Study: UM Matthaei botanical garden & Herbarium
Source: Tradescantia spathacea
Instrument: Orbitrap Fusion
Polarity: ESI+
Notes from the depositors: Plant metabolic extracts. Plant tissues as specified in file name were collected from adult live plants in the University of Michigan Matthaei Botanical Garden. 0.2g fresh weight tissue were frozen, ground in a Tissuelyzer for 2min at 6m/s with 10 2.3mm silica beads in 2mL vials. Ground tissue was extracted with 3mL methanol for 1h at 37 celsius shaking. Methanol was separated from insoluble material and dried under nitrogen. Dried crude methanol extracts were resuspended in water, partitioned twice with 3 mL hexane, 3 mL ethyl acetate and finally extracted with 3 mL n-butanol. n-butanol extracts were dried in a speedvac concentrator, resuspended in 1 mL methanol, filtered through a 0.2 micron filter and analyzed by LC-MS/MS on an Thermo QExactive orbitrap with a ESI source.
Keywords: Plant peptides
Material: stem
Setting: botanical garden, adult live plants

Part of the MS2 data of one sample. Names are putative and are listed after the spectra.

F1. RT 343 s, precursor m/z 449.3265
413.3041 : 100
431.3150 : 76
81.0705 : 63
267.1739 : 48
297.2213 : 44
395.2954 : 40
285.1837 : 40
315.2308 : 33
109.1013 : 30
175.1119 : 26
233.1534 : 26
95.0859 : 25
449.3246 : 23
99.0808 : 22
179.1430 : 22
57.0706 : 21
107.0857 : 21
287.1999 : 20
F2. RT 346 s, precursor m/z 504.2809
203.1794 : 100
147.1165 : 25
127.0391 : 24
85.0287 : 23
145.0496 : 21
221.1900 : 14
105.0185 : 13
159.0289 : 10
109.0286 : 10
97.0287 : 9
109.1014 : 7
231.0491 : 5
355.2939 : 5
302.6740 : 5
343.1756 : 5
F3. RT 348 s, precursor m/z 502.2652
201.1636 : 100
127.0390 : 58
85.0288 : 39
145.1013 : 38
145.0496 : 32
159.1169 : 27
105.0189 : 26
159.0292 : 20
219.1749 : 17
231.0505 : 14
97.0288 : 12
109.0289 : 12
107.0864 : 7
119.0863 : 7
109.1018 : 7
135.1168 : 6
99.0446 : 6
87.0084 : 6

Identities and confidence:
F1 (449.3265): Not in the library, but it fragments like Ponasterone A (CC(C)CCC(O)C(C)(O)C1CCC2(O)C3=CC(=O)C4CC(O)C(O)CC4(C)C3CCC12C) offset by -15.9949 = -O. Likely C27H44O5, observed as [M+H]+. Reads as one oxygen fewer (a deoxy form). The link is tentative.
Peaks: 449.3246 = C27H45O5+ (precursor); 431.3150 = C27H43O4+ (loss of H2O); 413.3041 = C27H41O3+ (loss of 2 H2O); 395.2954 = C27H39O2+ (loss of 3 H2O); 315.2308 = C21H31O2+; 287.1999 = C19H27O2+; 233.1534 = C15H21O2+; 179.1430 = C12H19O+; 175.1119 = C12H15O+; 109.1013 = C8H13+; 107.0857 = C8H11+; 99.0808 = C6H11O+; 95.0859 = C7H11+; 81.0705 = C6H9+; 57.0706 = C4H9+
F2 (504.2809): Likely formula C24H38O10 ([M+NH4]+, ion C24H42NO10+).
Peaks: 343.1756 = C17H27O7+; 231.0491 = C9H11O7+; 221.1900 = C15H25O+; 203.1794 = C15H23+; 159.0289 = C6H7O5+; 147.1165 = C11H15+; 145.0496 = C6H9O4+; 127.0391 = C6H7O3+; 109.1014 = C8H13+; 109.0286 = C6H5O2+; 105.0185 = C3H5O4+; 97.0287 = C5H5O2+; 85.0287 = C4H5O2+
F3 (502.2652): Likely formula C24H36O10 ([M+NH4]+, ion C24H40NO10+). Likely class: Prenol lipids.
Peaks: 231.0505 = C9H11O7+; 219.1749 = C15H23O+; 201.1636 = C15H21+; 159.1169 = C12H15+; 159.0292 = C6H7O5+; 145.1013 = C11H13+; 145.0496 = C6H9O4+; 135.1168 = C10H15+; 127.0390 = C6H7O3+; 119.0863 = C9H11+; 109.1018 = C8H13+; 109.0289 = C6H5O2+; 107.0864 = C8H11+; 105.0189 = C3H5O4+; 99.0446 = C5H7O2+; 97.0288 = C5H5O2+; 87.0084 = C3H3O3+; 85.0288 = C4H5O2+
